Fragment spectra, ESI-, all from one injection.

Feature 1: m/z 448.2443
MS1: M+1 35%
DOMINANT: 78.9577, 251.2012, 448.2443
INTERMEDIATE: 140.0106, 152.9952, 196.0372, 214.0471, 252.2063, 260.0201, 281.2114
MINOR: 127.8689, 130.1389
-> Lipid: LPE 16:2 (C21H40NO7P, [M-H]-). Retention 504 s. Collision energy 40.
Peaks:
78.9577 O3P-
140.0106 C2H7NO4P-
152.9952 C3H6O5P-
196.0372 C5H11NO5P-
214.0471 C5H13NO6P-
251.2012 C16H27O2- loss of C5H12NO5P
281.2114 C17H29O3- loss of C4H10NO4P
448.2443 C21H39NO7P- precursor

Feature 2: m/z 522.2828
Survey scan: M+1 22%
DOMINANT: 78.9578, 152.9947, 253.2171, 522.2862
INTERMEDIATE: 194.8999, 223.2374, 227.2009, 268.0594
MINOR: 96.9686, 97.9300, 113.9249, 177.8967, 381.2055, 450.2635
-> [M-H]- of LPS 18:1, C24H46NO9P. (p = 0.91). Retention 505 s. Collision energy 40.
Peaks:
78.9578 O3P-
152.9947 C3H6O5P-
227.2009 C14H27O2-
253.2171 C16H29O2-
522.2862 C24H45NO9P- precursor

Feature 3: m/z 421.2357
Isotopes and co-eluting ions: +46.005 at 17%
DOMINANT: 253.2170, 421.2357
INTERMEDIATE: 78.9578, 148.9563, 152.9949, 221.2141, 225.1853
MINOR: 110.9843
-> Ion C20H38O7P-, likely [M-H]- of C20H39O7P; structure open. (p = 0.95). Retention 503 s. Collision energy 40.
Structure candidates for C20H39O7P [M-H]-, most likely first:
CCCCCCC=CCCCCCCCC(=O)OCC(O)COP(=O)(O)OC (in silico) 17%
CCCCCCC=CCCCCCCCC(=O)OC(CO)COP(=O)(O)OC (in silico) 4%
something else 79%
Peaks:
78.9578 O3P-
152.9949 C3H6O5P-
225.1853 C14H25O2- loss of C6H13O5P
253.2170 C16H29O2- loss of C4H9O5P
421.2357 C20H38O7P- precursor

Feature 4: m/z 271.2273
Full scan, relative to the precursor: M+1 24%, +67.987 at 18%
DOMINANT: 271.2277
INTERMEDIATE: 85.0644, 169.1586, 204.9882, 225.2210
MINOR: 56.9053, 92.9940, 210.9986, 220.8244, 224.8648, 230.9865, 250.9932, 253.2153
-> The ion is C16H31O3-. Likely class: Fatty Acyls. (p = 1.00). Retention 503 s. Collision energy 40.
Peaks:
85.0644 C5H9O- loss of C11H22O2
169.1586 C11H21O- loss of C5H10O2
225.2210 C15H29O- loss of CH2O2
253.2153 C16H29O2- loss of H2O
271.2277 C16H31O3- precursor

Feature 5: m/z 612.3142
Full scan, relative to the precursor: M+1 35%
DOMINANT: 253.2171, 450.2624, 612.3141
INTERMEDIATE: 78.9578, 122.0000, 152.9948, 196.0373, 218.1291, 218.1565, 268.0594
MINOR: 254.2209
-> Ion C27H51NO12P-, likely [M-H]- of C27H52NO12P; structure open. (p = 0.98). Retention 505 s. Collision energy 40.
Structure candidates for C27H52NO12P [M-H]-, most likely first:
CCCCCCC=CCCCCCCCC(=O)OCC(O)COP(=O)(O)OCCNCC1(O)OCC(O)C(O)C1O (in silico) 18%
CCCCCCC=CCCCCCCCC(=O)OC(COC1OC(CO)C(O)C(O)C1O)COP(=O)(O)OCCN (in silico) 3%
something else 79%
Peaks:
78.9578 O3P-
122.0000 C2H5NO3P-
152.9948 C3H6O5P-
196.0373 C5H11NO5P-
253.2171 C16H29O2-
450.2624 C21H41NO7P- loss of C6H10O5
612.3141 C27H51NO12P- precursor

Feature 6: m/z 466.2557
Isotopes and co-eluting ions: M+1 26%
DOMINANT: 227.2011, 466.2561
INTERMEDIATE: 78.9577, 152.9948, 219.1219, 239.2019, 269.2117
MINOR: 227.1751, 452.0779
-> Ion C21H41NO8P-, likely [M-H]- of C21H42NO8P; structure open. Likely class: Glycerophospholipids. (p = 0.92). Retention 503 s. Collision energy 40.
Peaks:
78.9577 O3P-
152.9948 C3H6O5P-
219.1219 C10H19O5-
227.2011 C14H27O2-
239.2019 C15H27O2-
269.2117 C16H29O3- loss of C5H12NO5P
466.2561 C21H41NO8P- precursor

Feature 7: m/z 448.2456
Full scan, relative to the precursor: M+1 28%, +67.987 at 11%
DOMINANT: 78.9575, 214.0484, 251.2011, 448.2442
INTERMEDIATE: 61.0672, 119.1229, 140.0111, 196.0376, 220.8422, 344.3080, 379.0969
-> [M-H]- of LPE 16:2, C21H40NO7P (rule-based lipid annotation). Double-bond position and branching are not determined. Retention 503 s. Collision energy 40.
Peaks:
78.9575 O3P-
140.0111 C2H7NO4P-
196.0376 C5H11NO5P-
251.2011 C16H27O2- loss of C5H12NO5P
448.2442 C21H39NO7P- precursor

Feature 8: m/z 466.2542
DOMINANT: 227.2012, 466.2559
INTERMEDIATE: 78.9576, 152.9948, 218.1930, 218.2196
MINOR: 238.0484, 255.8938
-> Ion C21H41NO8P-, likely [M-H]- of C21H42NO8P; structure open. (p = 0.91). Retention 504 s. Collision energy 40.
Peaks:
78.9576 O3P-
152.9948 C3H6O5P-
227.2012 C14H27O2-
466.2559 C21H41NO8P- precursor

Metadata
Organism or sample type: Edwardsiella tarda
Instrument: Agilent 6470A
Treatment: control (no arginine)
Time: 5 h
Strain: ATCC 15947
Medium: M9 minimal medium
Material: Bacterial cells
This injection: sample source: Wild-type
Study: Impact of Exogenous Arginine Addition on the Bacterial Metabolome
